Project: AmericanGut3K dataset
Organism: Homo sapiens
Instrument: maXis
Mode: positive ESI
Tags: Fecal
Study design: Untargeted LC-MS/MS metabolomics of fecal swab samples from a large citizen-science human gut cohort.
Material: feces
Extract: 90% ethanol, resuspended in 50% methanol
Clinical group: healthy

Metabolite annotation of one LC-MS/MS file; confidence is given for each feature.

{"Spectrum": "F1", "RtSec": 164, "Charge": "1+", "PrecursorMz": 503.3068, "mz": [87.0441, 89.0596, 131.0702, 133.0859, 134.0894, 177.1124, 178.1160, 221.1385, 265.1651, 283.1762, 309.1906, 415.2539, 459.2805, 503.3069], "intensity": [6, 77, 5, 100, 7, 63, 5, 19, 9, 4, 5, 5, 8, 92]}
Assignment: undecaethylene glycol, C22H46O12, [M+H]+, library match (level 2). SMILES OCCOCCOCCOCCOCCOCCOCCOCCOCCOCCOCCO. (Organic oxygen compounds / Organooxygen compounds).
Peaks: 87.0441 C4H7O2+ | 89.0596 C4H9O2+ (*CCOCCO) | 131.0702 C6H11O3+ | 177.1124 C8H17O4+ (*CCOCCOCCOCCO) | 221.1385 C10H21O5+ (*CCOCCOCCOCCOCCO) | 265.1651 C12H25O6+ (*CCOCCOCCOCCOCCOCCO) | 283.1762 C12H27O7+ (*OCCOCCOCCOCCOCCOCCO) | 459.2805 C20H43O11+ (loss of C2H4O) | 503.3069 C22H47O12+ (precursor)

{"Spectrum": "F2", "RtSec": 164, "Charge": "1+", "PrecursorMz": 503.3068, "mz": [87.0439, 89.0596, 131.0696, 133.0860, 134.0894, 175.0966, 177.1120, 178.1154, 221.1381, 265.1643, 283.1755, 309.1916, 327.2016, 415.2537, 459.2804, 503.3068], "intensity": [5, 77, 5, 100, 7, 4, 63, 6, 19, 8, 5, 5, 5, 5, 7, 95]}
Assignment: [M+H]+, C22H46O12, C(O)COCCOCCOCCOCCOCCOCCOCCOCCOCCOCCO, undecaethylene glycol [level 2]. Class: Organic oxygen compounds / Organooxygen compounds.
Peaks: 87.0439 C4H7O2+ | 89.0596 C4H9O2+ (*CCOCCO) | 131.0696 C6H11O3+ | 175.0966 C8H15O4+ | 177.1120 C8H17O4+ (*CCOCCOCCOCCO) | 221.1381 C10H21O5+ (*CCOCCOCCOCCOCCO) | 265.1643 C12H25O6+ (*CCOCCOCCOCCOCCOCCO) | 283.1755 C12H27O7+ (*OCCOCCOCCOCCOCCOCCO) | 327.2016 C14H31O8+ (*OCCOCCOCCOCCOCCOCCOCCO) | 459.2804 C20H43O11+ (loss of C2H4O) | 503.3068 C22H47O12+ (precursor)

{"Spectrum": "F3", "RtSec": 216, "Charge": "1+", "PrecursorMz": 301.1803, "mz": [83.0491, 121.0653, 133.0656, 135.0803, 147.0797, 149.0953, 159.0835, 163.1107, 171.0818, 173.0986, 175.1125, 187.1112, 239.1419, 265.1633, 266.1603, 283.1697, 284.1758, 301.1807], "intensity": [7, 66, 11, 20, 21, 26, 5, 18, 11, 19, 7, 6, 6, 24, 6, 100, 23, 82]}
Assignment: Composition C19H25O3+; not identified further. Likely class: Steroids and steroid derivatives.
Peaks: 83.0491 C5H7O+ | 121.0653 C8H9O+ | 133.0656 C9H9O+ | 135.0803 C9H11O+ | 147.0797 C10H11O+ | 149.0953 C10H13O+ | 163.1107 C11H15O+ | 175.1125 C12H15O+ | 187.1112 C13H15O+ | 239.1419 C17H19O+ (loss of C2H6O2) | 283.1697 C19H23O2+ (loss of H2O) | 301.1807 C19H25O3+ (precursor)

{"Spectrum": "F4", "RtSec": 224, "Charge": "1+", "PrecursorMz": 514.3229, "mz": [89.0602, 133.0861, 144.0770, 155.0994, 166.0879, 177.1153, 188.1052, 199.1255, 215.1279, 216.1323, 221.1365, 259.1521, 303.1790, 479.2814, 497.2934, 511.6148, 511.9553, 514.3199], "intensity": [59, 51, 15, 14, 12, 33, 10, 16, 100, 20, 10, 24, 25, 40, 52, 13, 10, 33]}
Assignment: Composition C23H48NO11+; not identified further.
Peaks: 89.0602 C4H9O2+ | 177.1153 C11H15NO+• | 215.1279 C11H19O4+ | 221.1365 C10H21O5+ | 259.1521 C13H23O5+ | 479.2814 C23H43O10+ (loss of H2O + NH3) | 497.2934 C23H45O11+ (loss of NH3) | 514.3199 C23H48NO11+ (precursor)

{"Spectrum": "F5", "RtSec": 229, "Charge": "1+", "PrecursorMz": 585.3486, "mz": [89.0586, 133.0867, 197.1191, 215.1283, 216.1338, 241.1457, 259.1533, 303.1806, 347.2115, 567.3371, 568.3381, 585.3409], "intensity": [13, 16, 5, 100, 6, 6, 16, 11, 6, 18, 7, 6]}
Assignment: Likely formula C27H52O13 ([M+H]+, ion C27H53O13+).
Possible structures for C27H52O13 [M+H]+ (probability): O=C(O)CCCCCCCC(=O)OCCOCCOCCOCCOCCOCCOCCOCCOCCO (in silico): 17% | O=C(CCCCCCCC(=O)OCCOCCOCCOCCOCCO)OCCOCCOCCOCCO (in silico): 4% | none of these: 79%
Peaks: 89.0586 C4H9O2+ | 215.1283 C11H19O4+ | 259.1533 C13H23O5+ | 303.1806 C15H27O6+ | 567.3371 C27H51O12+ (loss of H2O) | 585.3409 C27H53O13+ (precursor)

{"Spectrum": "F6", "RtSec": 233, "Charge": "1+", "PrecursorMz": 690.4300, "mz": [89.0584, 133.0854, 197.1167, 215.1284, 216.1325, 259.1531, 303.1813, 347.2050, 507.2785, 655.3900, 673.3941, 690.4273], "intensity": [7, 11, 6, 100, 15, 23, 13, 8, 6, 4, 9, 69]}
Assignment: Likely formula C31H60O15 ([M+NH4]+, ion C31H64NO15+).
Possible structures for C31H60O15 [M+NH4]+ (probability): O=C(O)CCCCCCCC(=O)OCCOCCOCCOCCOCCOCCOCCOCCOCCOCCOCCO (in silico): 19% | none of these: 81%
Peaks: 197.1167 C11H17O3+ | 215.1284 C11H19O4+ | 259.1531 C13H23O5+ | 303.1813 C15H27O6+ | 347.2050 C17H31O7+ | 655.3900 C31H59O14+ (loss of H2O + NH3) | 690.4273 C31H64NO15+ (precursor)

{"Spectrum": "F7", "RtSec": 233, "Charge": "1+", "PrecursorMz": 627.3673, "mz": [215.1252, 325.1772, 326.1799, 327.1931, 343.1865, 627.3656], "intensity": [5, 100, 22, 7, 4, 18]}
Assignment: Composition C38H52NaO6+; not identified further.
Peaks: 215.1252 C9H20NaO4+ | 343.1865 C19H28NaO4+ | 627.3656 C38H52NaO6+ (precursor)

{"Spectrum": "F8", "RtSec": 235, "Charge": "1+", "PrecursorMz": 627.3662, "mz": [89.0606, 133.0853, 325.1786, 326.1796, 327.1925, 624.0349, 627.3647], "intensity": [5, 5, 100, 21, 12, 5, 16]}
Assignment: Composition C38H52NaO6+; not identified further.
Peaks: 327.1925 C19H28NaO3+ | 627.3647 C38H52NaO6+ (precursor)

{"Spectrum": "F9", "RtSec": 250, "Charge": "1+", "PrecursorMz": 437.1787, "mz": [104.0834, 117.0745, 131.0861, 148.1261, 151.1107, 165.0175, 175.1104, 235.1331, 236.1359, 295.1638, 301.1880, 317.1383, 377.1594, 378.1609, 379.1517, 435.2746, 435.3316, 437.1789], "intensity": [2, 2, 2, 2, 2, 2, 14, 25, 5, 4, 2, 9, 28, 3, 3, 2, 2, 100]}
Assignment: Likely formula C20H30O9 ([M+Na]+, ion C20H30NaO9+). Likely class: Carboxylic acids and derivatives.
Possible structures for C20H30O9 [M+Na]+ (probability): C=C(CCOC(C)=O)CC1CC(OC(C)=O)C(OC(C)=O)C(CCOC(C)=O)O1: 11% | CC(=O)OC(C)CC(CC(CC1CC2CC(CC(=O)O2)O1)OC(C)=O)OC(C)=O (in silico): 9% | CC(=O)OC(C)CC(CC(CC1CC(OC(C)=O)C=CO1)OC(C)=O)OC(C)=O (in silico): 5% | C=CC(CC(COC(C)=O)OC(C)=O)OC(C=C)CC(COC(C)=O)OC(C)=O: 4% | none of these: 71%
Peaks: 131.0861 C10H11+ | 151.1107 C10H15O+ | 165.0175 C8H5O4+ | 175.1104 C12H15O+ | 235.1331 C14H19O3+ | 317.1383 C18H21O5+ | 377.1594 C20H25O7+ (loss of H5NaO2) | 437.1789 C20H30NaO9+ (precursor)

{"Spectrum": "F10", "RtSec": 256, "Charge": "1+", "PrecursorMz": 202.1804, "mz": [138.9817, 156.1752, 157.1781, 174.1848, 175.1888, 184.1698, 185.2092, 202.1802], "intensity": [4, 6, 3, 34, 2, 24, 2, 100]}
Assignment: Likely formula C11H23NO2 ([M+H]+, ion C11H24NO2+).
Possible structures for C11H23NO2 [M+H]+ (probability): CCCCCCCCN(C=O)CCO (in silico): 18% | none of these: 82%
Peaks: 156.1752 C10H22N+ (loss of CH2O2) | 174.1848 C10H24NO+ (loss of CO) | 184.1698 C11H22NO+ (loss of H2O) | 202.1802 C11H24NO2+ (precursor)

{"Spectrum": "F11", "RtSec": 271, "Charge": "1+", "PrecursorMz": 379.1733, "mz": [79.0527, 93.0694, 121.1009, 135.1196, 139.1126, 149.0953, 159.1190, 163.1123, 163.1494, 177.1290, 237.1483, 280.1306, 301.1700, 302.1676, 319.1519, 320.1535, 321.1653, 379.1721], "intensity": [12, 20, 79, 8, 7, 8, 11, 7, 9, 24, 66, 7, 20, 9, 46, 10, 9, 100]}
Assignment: Likely formula C18H28O7 ([M+Na]+, ion C18H28NaO7+). Likely class: Carboxylic acids and derivatives.
Peaks: 93.0694 C7H9+ | 121.1009 C9H13+ | 149.0953 C10H13O+ | 163.1123 C11H15O+ | 237.1483 C14H21O3+ | 319.1519 C16H24NaO5+ (loss of C2H4O2) | 321.1653 C16H26NaO5+ (loss of C2H2O2) | 379.1721 C18H28NaO7+ (precursor)

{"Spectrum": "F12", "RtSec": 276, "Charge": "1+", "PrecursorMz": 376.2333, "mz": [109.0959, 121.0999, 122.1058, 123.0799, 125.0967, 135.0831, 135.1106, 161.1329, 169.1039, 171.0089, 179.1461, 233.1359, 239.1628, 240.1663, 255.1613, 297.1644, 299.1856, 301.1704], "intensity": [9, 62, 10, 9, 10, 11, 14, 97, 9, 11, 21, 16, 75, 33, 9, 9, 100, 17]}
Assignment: Likely formula C18H30O7 ([M+NH4]+, ion C18H34NO7+).
Peaks: 121.0999 C9H13+ | 123.0799 C8H11O+ | 125.0967 C8H13O+ | 161.1329 C12H17+ | 239.1628 C14H23O3+ | 299.1856 C16H27O5+ (loss of C2H7NO2)

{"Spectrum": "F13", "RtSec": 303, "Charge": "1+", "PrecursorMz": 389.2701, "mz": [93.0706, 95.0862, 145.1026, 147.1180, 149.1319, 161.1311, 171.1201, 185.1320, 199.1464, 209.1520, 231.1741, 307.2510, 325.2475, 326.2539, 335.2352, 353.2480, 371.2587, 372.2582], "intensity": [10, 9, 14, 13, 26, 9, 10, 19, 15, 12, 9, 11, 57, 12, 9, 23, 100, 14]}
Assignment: Likely formula C24H36O4 ([M+H]+, ion C24H37O4+). Likely class: Steroids and steroid derivatives.
Possible structures for C24H36O4 [M+H]+ (probability): 3,12-Diketocholanic acid, CC(CCC(=O)O)C1CCC2C3CCC4CC(=O)CCC4(C)C3CC(=O)C12C: 31% | none of these: 69%
Peaks: 93.0706 C7H9+ | 95.0862 C7H11+ | 149.1319 C11H17+ | 161.1311 C12H17+ | 185.1320 C14H17+ | 209.1520 C13H21O2+ | 231.1741 C16H23O+ | 335.2352 C24H31O+ (loss of 3 H2O) | 353.2480 C24H33O2+ (loss of 2 H2O) | 371.2587 C24H35O3+ (loss of H2O)

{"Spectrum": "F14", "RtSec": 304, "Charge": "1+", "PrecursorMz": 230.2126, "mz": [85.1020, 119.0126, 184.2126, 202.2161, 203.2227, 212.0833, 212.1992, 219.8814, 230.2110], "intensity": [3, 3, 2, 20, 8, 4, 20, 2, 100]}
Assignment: Likely formula C13H27NO2 ([M+H]+, ion C13H28NO2+).
Peaks: 85.1020 C6H13+ | 202.2161 C12H28NO+ (loss of CO) | 212.1992 C13H26NO+ (loss of H2O) | 230.2110 C13H28NO2+ (precursor)

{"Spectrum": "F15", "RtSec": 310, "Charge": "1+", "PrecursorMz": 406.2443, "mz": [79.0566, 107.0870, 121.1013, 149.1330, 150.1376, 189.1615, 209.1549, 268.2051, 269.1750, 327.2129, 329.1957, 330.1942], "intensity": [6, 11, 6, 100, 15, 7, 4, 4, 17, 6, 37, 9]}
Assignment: Likely formula C19H32O8 ([M+NH4]+, ion C19H36NO8+). Likely class: Carboxylic acids and derivatives.
Peaks: 121.1013 C9H13+ | 149.1330 C11H17+ | 269.1750 C15H25O4+ | 329.1957 C17H29O6+ (loss of C2H7NO2)

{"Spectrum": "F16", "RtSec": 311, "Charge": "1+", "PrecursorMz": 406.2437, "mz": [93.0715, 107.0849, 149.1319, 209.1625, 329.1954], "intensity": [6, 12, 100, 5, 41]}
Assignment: Likely formula C19H32O8 ([M+NH4]+, ion C19H36NO8+). Likely class: Carboxylic acids and derivatives.
Peaks: 107.0849 C8H11+ | 149.1319 C11H17+ | 329.1954 C17H29O6+ (loss of C2H7NO2)

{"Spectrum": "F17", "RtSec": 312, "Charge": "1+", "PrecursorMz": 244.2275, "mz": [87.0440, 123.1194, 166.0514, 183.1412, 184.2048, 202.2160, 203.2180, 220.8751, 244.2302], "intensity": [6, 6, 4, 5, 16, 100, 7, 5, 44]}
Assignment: Likely formula C14H29NO2 ([M+H]+, ion C14H30NO2+). Likely class: Carboxylic acids and derivatives.
Possible structures for C14H29NO2 [M+H]+ (probability): CCCCCCCCCCN(CCO)C(C)=O (in silico): 21% | none of these: 79%
Peaks: 87.0440 C4H7O2+ | 184.2048 C12H26N+ (loss of C2H4O2) | 202.2160 C12H28NO+ (loss of C2H2O)

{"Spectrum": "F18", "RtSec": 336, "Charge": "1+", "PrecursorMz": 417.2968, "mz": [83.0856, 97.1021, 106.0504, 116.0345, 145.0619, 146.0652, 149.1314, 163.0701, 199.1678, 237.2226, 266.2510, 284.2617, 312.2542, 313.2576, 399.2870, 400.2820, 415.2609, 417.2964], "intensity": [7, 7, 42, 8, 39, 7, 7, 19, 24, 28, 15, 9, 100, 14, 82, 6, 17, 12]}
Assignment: Likely formula C21H40N2O6 ([M+H]+, ion C21H41N2O6+). Likely class: Carboxylic acids and derivatives.
Possible structures for C21H40N2O6 [M+H]+ (probability): CCCCCCCCCCCCCC(O)CC(=O)NCC(=O)NC(CO)C(=O)O (in silico): 20% | CC(C)CCCCCCCCCCC(O)CC(=O)NCC(=O)NC(CO)C(=O)O (in silico): 4% | none of these: 76%
Peaks: 83.0856 C6H11+ | 106.0504 C3H8NO3+ | 116.0345 C4H6NO3+ | 149.1314 C11H17+ | 163.0701 C5H11N2O4+ | 199.1678 C12H23O2+ | 312.2542 C18H34NO3+ | 399.2870 C21H39N2O5+ (loss of H2O) | 417.2964 C21H41N2O6+ (precursor)

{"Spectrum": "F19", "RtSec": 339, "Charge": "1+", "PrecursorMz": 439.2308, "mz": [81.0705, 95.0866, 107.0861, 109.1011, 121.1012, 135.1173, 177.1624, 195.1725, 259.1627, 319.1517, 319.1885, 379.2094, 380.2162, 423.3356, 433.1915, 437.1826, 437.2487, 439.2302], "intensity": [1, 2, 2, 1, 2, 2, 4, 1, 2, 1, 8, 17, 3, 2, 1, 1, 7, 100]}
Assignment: Likely formula C21H36O8 ([M+Na]+, ion C21H36NaO8+). Likely class: Carboxylic acids and derivatives.
Peaks: 81.0705 C6H9+ | 107.0861 C8H11+ | 109.1011 C8H13+ | 121.1012 C9H13+ | 135.1173 C10H15+ | 177.1624 C13H21+ | 195.1725 C11H24NaO+ | 379.2094 C19H32NaO6+ (loss of C2H4O2) | 439.2302 C21H36NaO8+ (precursor)

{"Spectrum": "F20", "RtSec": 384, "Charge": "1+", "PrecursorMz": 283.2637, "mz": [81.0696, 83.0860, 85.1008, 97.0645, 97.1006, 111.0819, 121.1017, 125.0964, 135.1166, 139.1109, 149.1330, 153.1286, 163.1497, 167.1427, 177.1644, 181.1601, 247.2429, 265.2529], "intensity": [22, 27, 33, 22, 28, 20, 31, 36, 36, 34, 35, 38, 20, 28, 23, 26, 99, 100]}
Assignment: Composition C18H35O2+; not identified further.
Peaks: 81.0696 C6H9+ | 83.0860 C6H11+ | 85.1008 C6H13+ | 97.0645 C6H9O+ | 97.1006 C7H13+ | 121.1017 C9H13+ | 125.0964 C8H13O+ | 135.1166 C10H15+ | 139.1109 C9H15O+ | 149.1330 C11H17+ | 167.1427 C11H19O+ | 247.2429 C18H31+ (loss of 2 H2O) | 265.2529 C18H33O+ (loss of H2O)

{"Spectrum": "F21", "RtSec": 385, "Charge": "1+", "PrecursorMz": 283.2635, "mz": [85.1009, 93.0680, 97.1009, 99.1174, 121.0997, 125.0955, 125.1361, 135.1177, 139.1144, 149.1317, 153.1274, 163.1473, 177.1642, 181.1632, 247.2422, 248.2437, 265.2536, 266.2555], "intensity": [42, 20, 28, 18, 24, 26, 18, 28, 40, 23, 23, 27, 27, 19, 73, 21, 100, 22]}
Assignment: Composition C18H35O2+; not identified further.
Peaks: 85.1009 C6H13+ | 97.1009 C7H13+ | 99.1174 C7H15+ | 125.0955 C8H13O+ | 149.1317 C11H17+ | 153.1274 C10H17O+ | 247.2422 C18H31+ (loss of 2 H2O) | 265.2536 C18H33O+ (loss of H2O)

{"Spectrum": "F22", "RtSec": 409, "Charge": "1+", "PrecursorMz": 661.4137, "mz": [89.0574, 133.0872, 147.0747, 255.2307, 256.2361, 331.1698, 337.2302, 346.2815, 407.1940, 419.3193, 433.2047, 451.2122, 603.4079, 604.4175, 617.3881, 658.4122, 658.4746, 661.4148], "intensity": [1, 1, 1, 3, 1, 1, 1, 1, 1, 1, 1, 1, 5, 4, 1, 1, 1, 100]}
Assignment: Likely formula C32H62O12 ([M+Na]+, ion C32H62NaO12+). Likely class: Carboxylic acids and derivatives.
Possible structures for C32H62O12 [M+Na]+ (probability): CCCCCCCCCCCCCC(=O)OCCOCCOCCOCCOCCOCCOCCOCCOCC(=O)O (in silico): 23% | none of these: 77%
Peaks: 255.2307 C16H31O2+ | 331.1698 C23H23O2+ | 433.2047 C18H34NaO10+ | 451.2122 C18H36NaO11+ | 661.4148 C32H62NaO12+ (precursor)

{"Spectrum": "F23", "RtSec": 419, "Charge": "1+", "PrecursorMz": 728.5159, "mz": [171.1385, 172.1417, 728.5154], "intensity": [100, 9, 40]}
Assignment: Likely formula C36H70O13 ([M+NH4]+, ion C36H74NO13+).
Possible structures for C36H70O13 [M+NH4]+ (probability): CCCCCCCC(=O)OCCOCCOCCOCCOCCOCCOCCOCCOCCOCCOC(=O)CCCCCCC: 45% | CCCCCCCC(=O)OCCOCCOCCOCCOCCOCCOCCOCCOCCOCCOC(=O)C(CC)CCCC: 15% | CCCCC(CC)C(=O)OCCOCCOCCOCCOCCOCCOCCOCCOCCOCCOC(=O)C(CC)CCCC: 4% | none of these: 36%
Peaks: 171.1385 C10H19O2+ | 728.5154 C36H74NO13+ (precursor)

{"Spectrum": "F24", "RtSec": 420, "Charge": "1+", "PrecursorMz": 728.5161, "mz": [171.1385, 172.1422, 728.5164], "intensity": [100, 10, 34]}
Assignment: Likely formula C36H70O13 ([M+NH4]+, ion C36H74NO13+).
Possible structures for C36H70O13 [M+NH4]+ (probability): CCCCCCCC(=O)OCCOCCOCCOCCOCCOCCOCCOCCOCCOCCOC(=O)CCCCCCC: 45% | CCCCCCCC(=O)OCCOCCOCCOCCOCCOCCOCCOCCOCCOCCOC(=O)C(CC)CCCC: 15% | CCCCC(CC)C(=O)OCCOCCOCCOCCOCCOCCOCCOCCOCCOCCOC(=O)C(CC)CCCC: 4% | none of these: 36%
Peaks: 171.1385 C10H19O2+ | 728.5164 C36H74NO13+ (precursor)

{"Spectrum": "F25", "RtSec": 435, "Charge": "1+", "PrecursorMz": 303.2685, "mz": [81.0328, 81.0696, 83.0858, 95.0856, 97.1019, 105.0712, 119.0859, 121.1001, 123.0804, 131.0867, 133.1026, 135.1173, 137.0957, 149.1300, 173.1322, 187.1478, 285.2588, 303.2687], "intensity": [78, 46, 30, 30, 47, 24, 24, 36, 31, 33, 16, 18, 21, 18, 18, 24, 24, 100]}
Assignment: Composition C21H35O+; not identified further.
Possible structures for C21H34O [M+H]+ (probability): 2-[(8Z,11Z)-heptadeca-8,11-dienyl]furan, CCCCCC=CCC=CCCCCCCCc1ccco1: 11% | none of these: 89%
Peaks: 81.0328 C5H5O+ | 81.0696 C6H9+ | 83.0858 C6H11+ | 95.0856 C7H11+ | 97.1019 C7H13+ | 119.0859 C9H11+ | 121.1001 C9H13+ | 123.0804 C8H11O+ | 135.1173 C10H15+ | 137.0957 C9H13O+ | 173.1322 C13H17+ | 187.1478 C14H19+ | 285.2588 C21H33+ (loss of H2O) | 303.2687 C21H35O+ (precursor)

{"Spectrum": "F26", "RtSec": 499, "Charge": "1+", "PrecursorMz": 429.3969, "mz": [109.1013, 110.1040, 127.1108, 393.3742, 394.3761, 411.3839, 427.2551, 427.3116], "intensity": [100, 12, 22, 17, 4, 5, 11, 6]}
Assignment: Likely formula C26H52O4 ([M+H]+, ion C26H53O4+). Likely class: Fatty Acyls.
Peaks: 109.1013 C8H13+ | 127.1108 C8H15O+ | 393.3742 C26H49O2+ (loss of 2 H2O) | 411.3839 C26H51O3+ (loss of H2O)

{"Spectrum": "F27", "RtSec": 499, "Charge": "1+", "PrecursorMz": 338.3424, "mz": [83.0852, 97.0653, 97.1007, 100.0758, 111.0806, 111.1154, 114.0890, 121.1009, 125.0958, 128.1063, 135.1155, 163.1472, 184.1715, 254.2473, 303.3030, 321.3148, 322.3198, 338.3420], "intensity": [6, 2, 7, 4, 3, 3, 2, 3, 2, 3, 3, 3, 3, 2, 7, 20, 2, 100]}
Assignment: Likely formula C22H43NO ([M+H]+, ion C22H44NO+). Likely class: Fatty Acyls.
Peaks: 83.0852 C6H11+ | 97.0653 C6H9O+ | 97.1007 C7H13+ | 100.0758 C5H10NO+ | 111.0806 C7H11O+ | 121.1009 C9H13+ | 125.0958 C8H13O+ | 128.1063 C7H14NO+ | 135.1155 C10H15+ | 163.1472 C12H19+ | 254.2473 C16H32NO+ (loss of C6H12) | 303.3030 C22H39+ (loss of H2O + NH3) | 321.3148 C22H41O+ (loss of NH3) | 338.3420 C22H44NO+ (precursor)

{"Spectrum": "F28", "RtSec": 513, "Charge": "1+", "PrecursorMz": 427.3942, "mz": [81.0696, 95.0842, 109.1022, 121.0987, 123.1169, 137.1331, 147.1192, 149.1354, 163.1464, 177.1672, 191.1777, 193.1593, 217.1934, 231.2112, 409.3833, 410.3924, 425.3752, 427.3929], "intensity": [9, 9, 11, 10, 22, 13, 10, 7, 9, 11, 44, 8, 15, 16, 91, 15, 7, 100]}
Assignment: Likely formula C30H50O ([M+H]+, ion C30H51O+).
Possible structures for C30H50O [M+H]+ (probability): beta-amyrin, CC1(C)CCC2(C)CCC3(C)C(=CCC4C5(C)CCC(O)C(C)(C)C5CCC43C)C2C1: 12% | multiflorenol, CC1(C)CCC2(C)CCC3(C)C4=CCC5C(C)(C)C(O)CCC5(C)C4CCC3(C)C2C1: 8% | 3-Epilupeol, C=C(C)C1CCC2(C)CCC3(C)C(CCC4C5(C)CCC(O)C(C)(C)C5CCC43C)C12: 4% | Bauerenol, CC1CCC2(C)CCC3(C)C4=CCC5C(C)(C)C(O)CCC5(C)C4CCC3(C)C2C1C: 4% | CC(=CCCC(C)C1CCC2(C)C3=C(CCC12C)C1(C)CCCC(C)(C)C1CC3)CO: 4% | none of these: 68%
Peaks: 81.0696 C6H9+ | 123.1169 C9H15+ | 137.1331 C10H17+ | 193.1593 C13H21O+ | 217.1934 C16H25+ | 231.2112 C17H27+ | 409.3833 C30H49+ (loss of H2O) | 410.3924 C30H50+• | 427.3929 C30H51O+ (precursor)
